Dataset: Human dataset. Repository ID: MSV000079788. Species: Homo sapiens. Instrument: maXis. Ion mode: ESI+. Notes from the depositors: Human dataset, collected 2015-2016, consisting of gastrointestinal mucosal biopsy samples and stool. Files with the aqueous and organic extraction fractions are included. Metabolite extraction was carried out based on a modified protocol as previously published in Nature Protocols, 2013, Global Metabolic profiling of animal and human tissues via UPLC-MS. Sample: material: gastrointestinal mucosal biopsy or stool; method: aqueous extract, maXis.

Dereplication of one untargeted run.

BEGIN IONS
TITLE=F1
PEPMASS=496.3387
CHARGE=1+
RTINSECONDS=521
184.073 100 C5H15NO4P+
104.107 20 C5H14NO+
496.338 16 C24H51NO7P+ (precursor)
185.076 9
125.000 9 C2H6O4P+
478.329 7 C24H49NO6P+ (H2O lost)
313.273 6 C19H37O3+ (C5H14NO4P lost)
258.110 3
166.063 3
END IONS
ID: Fragments are those of a lysophosphatidylcholine. Mass fits LPC 16:0, C24H50NO7P, as [M+H]+.

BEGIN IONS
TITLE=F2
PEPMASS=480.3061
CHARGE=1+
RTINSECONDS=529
339.287 100 C21H39O3+ (C2H8NO4P lost)
104.106 24 C5H14NO+
184.072 19 C5H15NO4P+
340.287 18
308.293 17 C20H38NO+ (C3H9O6P lost)
421.209 8
351.130 8
251.791 8
156.013 8
295.195 7
385.418 7
339.977 7
472.207 7
241.892 7
289.055 7
150.139 7
376.395 7
155.137 7
END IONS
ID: Ion formula C23H47NO7P+; adduct and structure open.

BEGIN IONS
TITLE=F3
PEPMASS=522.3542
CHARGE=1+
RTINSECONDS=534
184.073 100 C5H15NO4P+
522.353 20 C26H53NO7P+ (precursor)
104.106 18 C5H14NO+
185.077 9
124.999 6 C2H6O4P+
504.343 6 C26H51NO6P+ (H2O lost)
339.289 5 C21H39O3+ (C5H14NO4P lost)
258.111 4
END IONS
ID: lysophosphatidylcholine; LPC 18:1; C26H52NO7P; [M+H]+. Double-bond position and branching are not determined.

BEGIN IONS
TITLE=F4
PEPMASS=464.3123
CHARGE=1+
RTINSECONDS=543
292.298 100 C20H38N+ (C3H9O6P lost)
310.308 24 C20H40NO+ (C3H7O5P lost)
293.299 21
311.315 19
446.304 18 C23H45NO5P+ (H2O lost)
155.011 17
464.311 12 C23H47NO6P+ (precursor)
381.470 8
210.214 7
319.848 7
327.289 7 C20H39O3+ (C3H8NO3P lost)
338.364 7
98.981 7
315.248 7
294.302 7
207.943 7
305.309 7
140.142 6
END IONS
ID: Ion formula C23H47NO6P+; adduct and structure open. Likely class: Glycerophospholipids.

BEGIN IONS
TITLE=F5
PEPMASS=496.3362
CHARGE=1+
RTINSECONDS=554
184.074 100
496.335 36 C24H51NO7P+ (precursor)
104.107 33 C5H14NO+
125.001 22 C2H6O4P+
313.272 17 C19H37O3+ (C5H14NO4P lost)
320.980 16
300.088 15
424.171 15
338.997 15
193.938 15
317.900 15
178.975 14
290.858 14
377.407 14
186.082 13
166.064 13 C12H8N+
393.185 13
144.089 13
END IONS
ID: Level 3: LPC 16:0 | C24H50NO7P | [M+H]+.

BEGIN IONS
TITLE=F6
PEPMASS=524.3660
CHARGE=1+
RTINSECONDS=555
184.073 100 C5H15NO4P+
185.075 13
341.304 12 C21H41O3+ (C5H14NO4P lost)
124.999 11 C2H6O4P+
166.058 5
136.933 5
104.107 5 C5H14NO+
145.030 4
189.990 4
342.298 4
342.093 4
522.349 4
160.102 3
133.089 3
159.006 3
336.839 3
360.893 3
371.868 3
END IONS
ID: Ion formula C26H55NO7P+; adduct and structure open. Likely class: Glycerophospholipids.

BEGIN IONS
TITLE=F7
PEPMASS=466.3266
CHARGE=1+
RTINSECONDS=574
294.315 100 C20H40N+ (C3H9O6P lost)
295.317 30
312.324 28 C20H42NO+ (C3H7O5P lost)
466.327 18 C23H49NO6P+ (precursor)
155.006 9
448.322 9
313.329 6
392.289 5 C20H43NO4P+ (C3H6O2 lost)
449.311 5
145.025 4 C2H10O5P+
130.933 3
252.954 3
393.276 3
464.310 3
231.134 3
343.951 3
188.096 3
403.825 3
END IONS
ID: Likely formula C23H48NO6P ([M+H]+, ion C23H49NO6P+). Likely class: Glycerophospholipids.
Possible structures for C23H48NO6P [M+H]+ (probability): CCCCCCCCC=CCCCCCCCCNCCOP(=O)(O)OCC(O)CO (in silico), p=9%; none of these, p=91%

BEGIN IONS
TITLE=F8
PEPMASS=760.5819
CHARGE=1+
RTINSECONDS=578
184.073 100 C5H15NO4P+
129.099 15
138.097 12
642.582 11
555.782 10
530.964 10
452.769 9
461.427 9
611.811 9
729.014 9
174.076 9 C7H12NO4+
578.905 9
243.125 9
487.544 9
755.425 9
191.102 9
173.121 9
241.010 9 C6H10O8P+
END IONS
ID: [M+H]+ of PC 34:1, C42H82NO8P (rule-based lipid annotation).

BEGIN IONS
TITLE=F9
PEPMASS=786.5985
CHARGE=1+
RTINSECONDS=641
184.073 100 C5H15NO4P+
786.594 19 C44H85NO8P+ (precursor)
603.528 15
216.101 14
604.544 13
185.075 12
606.556 11
600.332 10
268.076 10
599.182 9
195.007 9
395.050 8
633.613 8
472.372 8
617.407 8
326.136 8
574.022 8
672.047 8
END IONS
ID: Lipid: PC 36:2 (C44H84NO8P, [M+H]+).

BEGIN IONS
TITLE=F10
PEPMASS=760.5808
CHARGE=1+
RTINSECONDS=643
184.073 100 C5H15NO4P+
760.582 13 C42H83NO8P+ (precursor)
185.076 8
125.000 8 C2H6O4P+
186.081 7
98.991 6
128.111 5
524.687 5
577.505 5
665.608 5 C42H81O5+ (H2NO3P lost)
565.542 5
102.054 5 C4H8NO2+
496.218 5
627.511 5 C37H72O5P+ (C5H11NO3 lost)
422.476 5
533.940 5
600.791 5
681.054 5
END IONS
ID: phosphatidylcholine; PC 34:1; C42H82NO8P; [M+H]+. Sum composition; the individual chains are not resolved.

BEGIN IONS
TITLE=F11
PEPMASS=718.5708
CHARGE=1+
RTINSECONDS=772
184.072 100 C5H15NO4P+
264.268 36 C18H34N+
284.298 23
538.513 19
579.536 19 C37H71O4+ (C3H10NO3P lost)
576.509 18 C33H71NO4P+ (C7H10O3 lost)
282.273 17
556.547 13 C38H70NO+ (C2H11O6P lost)
575.493 12
426.729 12
252.270 12
121.100 11 C9H13+
196.064 11
539.517 11 C38H67O+ (C2H14NO6P lost)
266.282 10 C18H36N+
578.523 10 C33H73NO4P+ (C7H8O3 lost)
577.506 10
528.793 10
END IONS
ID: [M+H]+ of PC O-32:1, C40H80NO7P (rule-based lipid annotation). Only the total of carbons and double bonds is known.

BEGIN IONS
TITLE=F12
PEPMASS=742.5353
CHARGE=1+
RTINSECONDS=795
184.073 100 C5H15NO4P+
603.529 52
601.519 47 C39H69O4+ (C2H8NO4P lost)
599.503 35 C39H67O4+ (C2H10NO4P lost)
602.520 27 C35H73NO4P+ (C6H4O4 lost)
339.289 20 C21H39O3+
605.542 17
600.505 16
337.279 15
599.541 13 C40H71O3+ (CH6NO5P lost)
604.537 12
267.268 11 C18H35O+
539.408 10
313.268 10
127.045 9
247.248 9
97.064 9 C6H9O+
341.306 8
END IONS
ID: Ion formula C41H77NO8P+; adduct and structure open. Likely class: Glycerophospholipids.
